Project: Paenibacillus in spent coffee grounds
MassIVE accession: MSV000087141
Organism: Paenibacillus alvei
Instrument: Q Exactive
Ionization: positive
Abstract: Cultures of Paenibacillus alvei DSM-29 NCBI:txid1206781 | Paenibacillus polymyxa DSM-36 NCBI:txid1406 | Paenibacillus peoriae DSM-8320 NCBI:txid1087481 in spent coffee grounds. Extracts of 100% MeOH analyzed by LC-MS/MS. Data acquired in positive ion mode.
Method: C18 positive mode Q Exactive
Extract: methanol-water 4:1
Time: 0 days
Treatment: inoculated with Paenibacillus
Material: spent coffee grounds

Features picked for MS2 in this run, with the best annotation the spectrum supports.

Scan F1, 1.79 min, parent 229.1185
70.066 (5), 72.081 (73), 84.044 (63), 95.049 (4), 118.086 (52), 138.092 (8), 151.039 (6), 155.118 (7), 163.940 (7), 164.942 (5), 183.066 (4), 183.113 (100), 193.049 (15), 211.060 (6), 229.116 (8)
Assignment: Composition C10H17N2O4+; not identified further.
Candidates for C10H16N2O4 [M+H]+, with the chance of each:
- Pyroglutamylvaline, CC(C)C(NC(=O)C1CCC(=O)N1)C(=O)O, p=0.29
- 3-(3,6-dioxo-5-propan-2-ylpiperazin-2-yl)propanoic acid, CC(C)C1NC(=O)C(CCC(=O)O)NC1=O, p=0.07
- none of these, p=0.64
Peaks:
- 229.116 = C10H17N2O4+ (precursor)
- 183.113 = C9H15N2O2+ loss of CH2O2
- 155.118 = C8H15N2O+ loss of C2H2O3
- 151.039 = C8H7O3+ loss of C2H10N2O
- 138.092 = C8H12NO+ loss of C2H5NO3
- 118.086 = C5H12NO2+
- 95.049 = C6H7O+
- 84.044 = C4H6NO+
- 72.081 = C4H10N+
- 70.066 = C4H8N+

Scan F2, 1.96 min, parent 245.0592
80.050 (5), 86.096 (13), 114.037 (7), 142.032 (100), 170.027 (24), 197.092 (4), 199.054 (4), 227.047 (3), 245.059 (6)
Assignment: C9H13N2O4S+; most likely C9H12N2O4S as [M+H]+. No structure assigned. Class: Carboxylic acids and derivatives.
Candidates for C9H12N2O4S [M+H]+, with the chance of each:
- O=C(O)CNC(=O)C1CSC2CCC(=O)N21 (in silico), p=0.13
- Cc1sc(=O)n(CC(=O)NCC(=O)O)c1C, p=0.06
- none of these, p=0.81
Peaks:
- 245.059 = C9H13N2O4S+ (precursor)
- 170.027 = C7H8NO2S+ loss of C2H5NO2
- 142.032 = C6H8NOS+
- 114.037 = C5H8NS+
- 80.050 = C5H6N+

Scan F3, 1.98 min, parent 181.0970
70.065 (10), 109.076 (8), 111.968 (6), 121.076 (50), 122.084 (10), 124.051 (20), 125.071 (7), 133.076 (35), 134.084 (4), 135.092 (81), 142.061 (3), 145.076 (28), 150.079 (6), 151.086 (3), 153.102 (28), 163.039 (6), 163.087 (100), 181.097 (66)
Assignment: Composition C9H13N2O2+; not identified further.
Peaks:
- 181.097 = C9H13N2O2+ (precursor)
- 163.087 = C9H11N2O+ loss of H2O
- 153.102 = C8H13N2O+ loss of CO
- 145.076 = C9H9N2+ loss of 2 H2O
- 135.092 = C8H11N2+ loss of CH2O2
- 133.076 = C8H9N2+ loss of CH4O2
- 125.071 = C6H9N2O+ loss of C3H4O
- 122.084 = C7H10N2+•
- 121.076 = C7H9N2+ loss of C2H4O2
- 109.076 = C6H9N2+ loss of C3H4O2
- 70.065 = C4H8N+

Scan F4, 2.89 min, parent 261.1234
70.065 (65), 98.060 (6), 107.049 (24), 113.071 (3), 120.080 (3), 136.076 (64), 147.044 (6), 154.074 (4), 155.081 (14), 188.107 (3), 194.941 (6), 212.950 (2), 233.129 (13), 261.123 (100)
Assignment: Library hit: cyclo(tyrosyl-prolyl); C14H16N2O3; [M+H]+; O=C1C(Cc2ccc(O)cc2)N=C(O)C2CCCN12.
Peaks:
- 261.123 = C14H17N2O3+ (precursor)
- 233.129 = C13H17N2O2+ loss of CO
- 188.107 = C12H14NO+ loss of C2H3NO2
- 155.081 = C7H11N2O2+ from *C1N=C(O)C2CCCN2C1=O
- 147.044 = C9H7O2+
- 136.076 = C8H10NO+ tyrosine immonium
- 113.071 = C5H9N2O+
- 107.049 = C7H7O+ hydroxybenzyl
- 98.060 = C5H8NO+
- 70.065 = C4H8N+ pyrrolinium (proline/pyrrolidine immonium)

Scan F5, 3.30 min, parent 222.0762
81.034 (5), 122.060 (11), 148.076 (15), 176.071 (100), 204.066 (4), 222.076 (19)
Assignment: C11H12NO4+; most likely C11H11NO4 as [M+H]+. No structure assigned.
Peaks:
- 222.076 = C11H12NO4+ (precursor)
- 204.066 = C11H10NO3+ loss of H2O
- 176.071 = C10H10NO2+ loss of CH2O2
- 148.076 = C9H10NO+ loss of C2H2O3
- 122.060 = C7H8NO+
- 81.034 = C5H5O+

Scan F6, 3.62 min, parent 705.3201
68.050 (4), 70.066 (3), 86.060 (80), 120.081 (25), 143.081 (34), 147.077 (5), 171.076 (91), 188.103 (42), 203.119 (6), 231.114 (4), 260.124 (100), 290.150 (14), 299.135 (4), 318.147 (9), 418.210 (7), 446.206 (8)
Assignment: C31H45N8O11+; most likely C31H44N8O11 as [M+H]+. No structure assigned.
Peaks:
- 318.147 = C17H16N7+
- 290.150 = C15H20N3O3+
- 260.124 = C10H18N3O5+
- 203.119 = C12H15N2O+
- 188.103 = C7H14N3O3+
- 171.076 = C7H11N2O3+
- 147.077 = C5H11N2O3+
- 143.081 = C6H11N2O2+
- 120.081 = C8H10N+
- 86.060 = C4H8NO+

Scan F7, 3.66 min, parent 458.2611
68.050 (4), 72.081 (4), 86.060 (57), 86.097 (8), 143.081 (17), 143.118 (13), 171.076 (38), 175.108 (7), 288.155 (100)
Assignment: C20H36N5O7+; most likely C20H35N5O7 as [M+H]+. No structure assigned.
Peaks:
- 288.155 = C12H22N3O5+
- 175.108 = C7H15N2O3+
- 171.076 = C7H11N2O3+
- 143.118 = C7H15N2O+
- 143.081 = C6H11N2O2+
- 86.097 = C5H12N+
- 86.060 = C4H8NO+

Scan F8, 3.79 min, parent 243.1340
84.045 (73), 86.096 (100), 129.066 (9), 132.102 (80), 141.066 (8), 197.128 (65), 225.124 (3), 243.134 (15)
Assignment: Level 3: related to the [M+H]+ ion of Pyroglutamylvaline, CC(C)C(NC(=O)C1CCC(=O)N1)C(=O)O, with +CH2 (+14.0157 Da). That gives C11H18N2O4 ([M+H]+). Reads as one more CH2 (methylated form or homolog). The scaffold is a hypothesis.
Peaks:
- 243.134 = C11H19N2O4+ (precursor)
- 225.124 = C11H17N2O3+ loss of H2O
- 197.128 = C10H17N2O2+ loss of CH2O2
- 132.102 = C6H14NO2+
- 129.066 = C5H9N2O2+
- 86.096 = C5H12N+
- 84.045 = C4H6NO+

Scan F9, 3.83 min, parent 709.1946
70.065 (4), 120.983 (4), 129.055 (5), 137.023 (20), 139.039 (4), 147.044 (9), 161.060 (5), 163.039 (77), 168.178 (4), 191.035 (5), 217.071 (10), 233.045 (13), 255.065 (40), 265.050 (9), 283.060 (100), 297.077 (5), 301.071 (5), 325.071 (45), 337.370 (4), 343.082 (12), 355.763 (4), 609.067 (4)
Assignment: No annotation.

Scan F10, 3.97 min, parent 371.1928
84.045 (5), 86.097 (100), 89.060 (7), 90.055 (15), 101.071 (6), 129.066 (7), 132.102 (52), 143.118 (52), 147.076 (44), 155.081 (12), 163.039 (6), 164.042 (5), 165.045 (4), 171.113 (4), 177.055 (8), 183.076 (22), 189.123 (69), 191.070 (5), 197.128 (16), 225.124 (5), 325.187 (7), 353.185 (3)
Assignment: Ion formula probably C16H27N4O6+.
Peaks:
- 325.187 = C15H25N4O4+ loss of CH2O2
- 225.124 = C11H17N2O3+
- 197.128 = C10H17N2O2+
- 191.070 = C11H11O3+
- 189.123 = C8H17N2O3+
- 183.076 = C8H11N2O3+
- 177.055 = C10H9O3+
- 171.113 = C8H15N2O2+
- 163.039 = C9H7O3+
- 155.081 = C7H11N2O2+
- 147.076 = C5H11N2O3+
- 143.118 = C7H15N2O+
- 132.102 = C6H14NO2+
- 129.066 = C5H9N2O2+
- 101.071 = C4H9N2O+
- 90.055 = C3H8NO2+
- 89.060 = C4H9O2+
- 86.097 = C5H12N+
- 84.045 = C4H6NO+

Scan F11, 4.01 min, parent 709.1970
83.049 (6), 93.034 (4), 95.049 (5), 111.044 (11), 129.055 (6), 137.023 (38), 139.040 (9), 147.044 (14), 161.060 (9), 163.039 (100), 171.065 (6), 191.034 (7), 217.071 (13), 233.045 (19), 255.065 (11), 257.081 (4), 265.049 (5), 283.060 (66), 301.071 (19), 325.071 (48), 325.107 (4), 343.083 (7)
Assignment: C32H37O18+; most likely C32H36O18 as [M+H]+. No structure assigned.
Peaks:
- 325.107 = C19H17O5+
- 325.071 = C18H13O6+
- 301.071 = C16H13O6+
- 283.060 = C16H11O5+
- 265.049 = C16H9O4+
- 255.065 = C15H11O4+
- 233.045 = C12H9O5+
- 217.071 = C9H13O6+
- 191.034 = C10H7O4+
- 171.065 = C8H11O4+
- 163.039 = C9H7O3+
- 161.060 = C10H9O2+
- 147.044 = C9H7O2+
- 139.040 = C7H7O3+
- 137.023 = C7H5O3+
- 129.055 = C6H9O3+
- 111.044 = C6H7O2+
- 95.049 = C6H7O+
- 93.034 = C6H5O+
- 83.049 = C5H7O+

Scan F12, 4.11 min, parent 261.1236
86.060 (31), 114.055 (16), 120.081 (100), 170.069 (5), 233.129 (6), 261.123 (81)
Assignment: [M+H]+ of C14H16N2O3. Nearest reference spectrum cyclo(Phe-4-Hyp), C1C(O)CC2C(=O)NC(Cc3ccccc3)C(=O)N12; the fit is partial, so an isomer is as likely. Alternative with the same formula: cyclo(-L-Phe-D-6-Hyp) (O=C1C(Cc2ccccc2)NC(=O)C2(O)CCCN12).
Peaks:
- 261.123 = C14H17N2O3+ (precursor)
- 233.129 = C13H17N2O2+ loss of CO
- 120.081 = C8H10N+
- 114.055 = C5H8NO2+

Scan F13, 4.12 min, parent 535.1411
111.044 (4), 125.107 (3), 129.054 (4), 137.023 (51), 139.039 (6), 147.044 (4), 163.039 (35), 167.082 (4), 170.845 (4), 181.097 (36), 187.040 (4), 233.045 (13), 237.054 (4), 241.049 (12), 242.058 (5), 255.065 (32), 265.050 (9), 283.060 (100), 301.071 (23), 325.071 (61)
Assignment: Unknown.

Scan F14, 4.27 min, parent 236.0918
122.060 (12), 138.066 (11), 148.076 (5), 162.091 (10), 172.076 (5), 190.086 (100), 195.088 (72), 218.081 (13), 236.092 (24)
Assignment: Composition C12H14NO4+; not identified further.
Candidates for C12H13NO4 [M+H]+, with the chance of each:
- 2-methyl-2-(3-oxo-4H-1,4-benzoxazin-2-yl)propanoic acid, CC(C)(C(=O)O)C1Oc2ccccc2NC1=O, p=0.14
- none of these, p=0.86
Peaks:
- 236.092 = C12H14NO4+ (precursor)
- 218.081 = C12H12NO3+ loss of H2O
- 190.086 = C11H12NO2+ loss of CH2O2
- 172.076 = C11H10NO+ loss of CH2O2 + H2O
- 162.091 = C10H12NO+ loss of C2H2O3
- 148.076 = C9H10NO+ loss of C3H4O3
- 122.060 = C7H8NO+

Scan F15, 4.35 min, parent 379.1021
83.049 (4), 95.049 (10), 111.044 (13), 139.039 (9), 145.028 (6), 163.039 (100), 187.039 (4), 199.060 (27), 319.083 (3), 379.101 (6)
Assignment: Composition C18H19O9+; not identified further.
Candidates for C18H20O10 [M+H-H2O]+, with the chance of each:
- CC(=O)OC1CC(O)(C(=O)O)CC(OC(=O)C=Cc2ccc(O)c(O)c2)C1O, p=0.23
- CC(=O)OC1C(O)CC(O)(C(=O)O)CC1OC(=O)C=Cc1ccc(O)c(O)c1, p=0.20
- none of these, p=0.57
Peaks:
- 379.101 = C18H19O9+ (precursor)
- 199.060 = C9H11O5+
- 187.039 = C11H7O3+
- 163.039 = C9H7O3+
- 145.028 = C9H5O2+
- 139.039 = C7H7O3+
- 111.044 = C6H7O2+
- 95.049 = C6H7O+

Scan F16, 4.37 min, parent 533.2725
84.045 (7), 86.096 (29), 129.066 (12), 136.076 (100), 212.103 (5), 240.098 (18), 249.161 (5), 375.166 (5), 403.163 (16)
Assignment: C25H37N6O7+; most likely C25H36N6O7 as [M+H]+. No structure assigned. Class: Polypeptides.
Peaks:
- 375.166 = C18H23N4O5+
- 249.161 = C14H21N2O2+
- 240.098 = C10H14N3O4+
- 212.103 = C9H14N3O3+
- 136.076 = C8H10NO+
- 129.066 = C5H9N2O2+
- 86.096 = C5H12N+
- 84.045 = C4H6NO+

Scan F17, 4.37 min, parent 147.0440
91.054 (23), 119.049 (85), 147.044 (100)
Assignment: Composition C9H7O2+; not identified further.
Peaks:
- 147.044 = C9H7O2+ (precursor)
- 119.049 = C8H7O+ loss of CO
- 91.054 = C7H7+ loss of C2O2

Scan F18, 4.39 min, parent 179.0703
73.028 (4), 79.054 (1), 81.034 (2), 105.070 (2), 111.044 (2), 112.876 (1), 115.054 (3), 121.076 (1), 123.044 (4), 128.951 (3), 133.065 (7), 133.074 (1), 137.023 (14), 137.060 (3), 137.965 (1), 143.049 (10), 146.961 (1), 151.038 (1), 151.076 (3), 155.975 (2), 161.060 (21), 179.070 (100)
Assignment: Composition C10H11O3+; not identified further.
Peaks:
- 179.070 = C10H11O3+ (precursor)
- 161.060 = C10H9O2+ loss of H2O
- 151.076 = C9H11O2+ loss of CO
- 151.038 = C8H7O3+ loss of C2H4
- 143.049 = C10H7O+ loss of 2 H2O
- 137.060 = C8H9O2+ loss of C2H2O
- 137.023 = C7H5O3+ loss of C3H6
- 133.065 = C9H9O+ loss of CH2O2
- 123.044 = C7H7O2+ loss of C3H4O
- 115.054 = C9H7+ loss of CH2O2 + H2O
- 111.044 = C6H7O2+ loss of C4H4O
- 105.070 = C8H9+ loss of C2H2O3
- 81.034 = C5H5O+ loss of C5H6O2
- 79.054 = C6H7+
- 73.028 = C3H5O2+

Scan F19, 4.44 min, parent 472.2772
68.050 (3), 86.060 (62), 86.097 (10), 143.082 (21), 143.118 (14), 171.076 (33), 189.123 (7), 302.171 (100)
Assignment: C21H38N5O7+; most likely C21H37N5O7 as [M+H]+. No structure assigned.
Peaks:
- 302.171 = C13H24N3O5+
- 189.123 = C8H17N2O3+
- 171.076 = C7H11N2O3+
- 143.118 = C7H15N2O+
- 143.082 = C6H11N2O2+
- 86.097 = C5H12N+
- 86.060 = C4H8NO+

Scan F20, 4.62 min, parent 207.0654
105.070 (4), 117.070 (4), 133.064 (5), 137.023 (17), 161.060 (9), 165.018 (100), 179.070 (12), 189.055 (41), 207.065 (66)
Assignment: Composition C11H11O4+; not identified further.
Peaks:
- 207.065 = C11H11O4+ (precursor)
- 189.055 = C11H9O3+ loss of H2O
- 179.070 = C10H11O3+ loss of CO
- 165.018 = C8H5O4+ loss of C3H6
- 161.060 = C10H9O2+ loss of CH2O2
- 137.023 = C7H5O3+ loss of C4H6O
- 133.064 = C9H9O+ loss of C2H2O3

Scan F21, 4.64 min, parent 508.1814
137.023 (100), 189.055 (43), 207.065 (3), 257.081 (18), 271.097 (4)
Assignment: Ion formula probably C24H30NO11+. This ion alone may not settle the call.
Peaks:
- 257.081 = C15H13O4+
- 189.055 = C11H9O3+
- 137.023 = C7H5O3+

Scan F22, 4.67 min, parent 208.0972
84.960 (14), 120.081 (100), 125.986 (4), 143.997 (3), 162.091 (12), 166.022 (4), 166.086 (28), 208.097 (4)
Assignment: C11H13NO3, seen as [M+H]+. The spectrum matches N-acetylphenylalanine, CC(=O)NC(Cc1ccccc1)C(=O)O (MSI level 2).
Peaks:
- 208.097 = C11H14NO3+ (precursor)
- 166.086 = C9H12NO2+ loss of C2H2O
- 162.091 = C10H12NO+ loss of CH2O2
- 120.081 = C8H10N+ phenylalanine immonium

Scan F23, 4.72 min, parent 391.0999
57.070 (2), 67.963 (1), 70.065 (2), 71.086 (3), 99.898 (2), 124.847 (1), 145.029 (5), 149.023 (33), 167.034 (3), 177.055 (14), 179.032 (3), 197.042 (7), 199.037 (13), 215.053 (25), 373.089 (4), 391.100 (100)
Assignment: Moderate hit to 3-O-Feruloylquinic acid, COc1cc(C=CC(=O)OC2CC(O)(C(=O)O)CC(O)C2O)ccc1O; C17H20O9 as [M+Na]+. The formula is firmer than the structure.
Peaks:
- 391.100 = C17H20NaO9+ (precursor)
- 373.089 = C17H18NaO8+ loss of H2O
- 215.053 = C7H12NaO6+
- 199.037 = C10H8NaO3+
- 197.042 = C7H10NaO5+
- 179.032 = C7H8NaO4+
- 177.055 = C10H9O3+
- 149.023 = C8H5O3+
- 145.029 = C9H5O2+
- 71.086 = C5H11+
- 57.070 = C4H9+

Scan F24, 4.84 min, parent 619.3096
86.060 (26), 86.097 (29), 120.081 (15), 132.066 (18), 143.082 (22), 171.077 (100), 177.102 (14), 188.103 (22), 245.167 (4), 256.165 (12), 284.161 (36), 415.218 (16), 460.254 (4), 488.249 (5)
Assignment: C29H43N6O9+; most likely C29H42N6O9 as [M+H]+. No structure assigned.
Candidates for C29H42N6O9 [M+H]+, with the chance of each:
- CC(C)CC(NC(=O)CNC(=O)C1CC(O)CN1C(=O)C(Cc1ccccc1)NC(=O)CN)C(=O)N1CC(O)CC1C(=O)O (in silico), p=0.12
- CCC(C)C(NC(=O)CNC(=O)C1CC(O)CN1C(=O)C(Cc1ccccc1)NC(=O)CN)C(=O)N1CC(O)CC1C(=O)O (in silico), p=0.03
- none of these, p=0.85
Peaks:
- 488.249 = C24H34N5O6+
- 415.218 = C18H31N4O7+
- 284.161 = C13H22N3O4+
- 256.165 = C12H22N3O3+
- 188.103 = C7H14N3O3+
- 177.102 = C10H13N2O+
- 171.077 = C7H11N2O3+
- 143.082 = C6H11N2O2+
- 132.066 = C5H10NO3+
- 120.081 = C8H10N+
- 86.097 = C5H12N+
- 86.060 = C4H8NO+

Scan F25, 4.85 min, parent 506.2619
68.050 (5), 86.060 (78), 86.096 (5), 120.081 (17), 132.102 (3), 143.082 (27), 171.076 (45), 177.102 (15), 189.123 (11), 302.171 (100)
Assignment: C24H36N5O7+; most likely C24H35N5O7 as [M+H]+. No structure assigned.
Peaks:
- 302.171 = C13H24N3O5+
- 189.123 = C8H17N2O3+
- 177.102 = C10H13N2O+
- 171.076 = C7H11N2O3+
- 143.082 = C6H11N2O2+
- 120.081 = C8H10N+
- 86.096 = C5H12N+
- 86.060 = C4H8NO+
- 68.050 = C4H6N+
